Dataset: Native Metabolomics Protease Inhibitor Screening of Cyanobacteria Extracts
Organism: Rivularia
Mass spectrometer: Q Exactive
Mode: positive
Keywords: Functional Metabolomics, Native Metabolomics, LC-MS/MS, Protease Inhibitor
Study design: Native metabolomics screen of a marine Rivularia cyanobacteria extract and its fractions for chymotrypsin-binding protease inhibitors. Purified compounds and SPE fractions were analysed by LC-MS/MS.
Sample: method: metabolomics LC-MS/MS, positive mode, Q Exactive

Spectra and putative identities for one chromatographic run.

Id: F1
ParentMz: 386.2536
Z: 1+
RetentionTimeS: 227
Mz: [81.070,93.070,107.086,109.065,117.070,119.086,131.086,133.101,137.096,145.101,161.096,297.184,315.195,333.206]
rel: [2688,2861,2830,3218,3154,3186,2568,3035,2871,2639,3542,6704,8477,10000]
ion: ["C6H9+","C7H9+","C8H11+","C7H9O+","C9H9+","C9H11+","C10H11+","C10H13+","C9H13O+","C11H13+","C11H13O+","C20H25O2+","C20H27O3+","C20H29O4+"]
ID: Ion formula probably C20H36NO6+.

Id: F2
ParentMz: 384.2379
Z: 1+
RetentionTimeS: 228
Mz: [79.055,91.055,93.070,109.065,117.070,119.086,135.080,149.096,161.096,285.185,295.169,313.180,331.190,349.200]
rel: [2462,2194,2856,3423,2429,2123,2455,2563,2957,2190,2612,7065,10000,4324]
ion: ["C6H7+","C7H7+","C7H9+","C7H9O+","C9H9+","C9H11+","C9H11O+","C10H13O+","C11H13O+","C19H25O2+","C20H23O2+","C20H25O3+","C20H27O4+","C20H29O5+"]
ID: Ion C20H34NO6+, likely [M+NH4]+ of C20H30O6; structure open.
Structure candidates for C20H30O6 [M+NH4]+, most likely first: CC1CCC2(C)C(CC(O)C(O)C23CO3)C1(C)CCC1=CC(O)OC1=O (6%); not listed (94%)

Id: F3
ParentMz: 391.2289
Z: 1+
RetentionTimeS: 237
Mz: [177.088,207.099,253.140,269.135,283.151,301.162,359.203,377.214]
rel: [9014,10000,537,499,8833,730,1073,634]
ion: ["C7H9N6+","C8H11N6O+","C9H21N2O6+",null,null,"C11H21N6O4+","C14H27N6O5+","C14H29N6O6+"]
ID: Putatively Hexa(methoxymethyl)melamine (C15H30N6O6, [M+H]+): COCN(COC)c1nc(N(COC)COC)nc(N(COC)COC)n1. Class: Organic nitrogen compounds / Organonitrogen compounds.
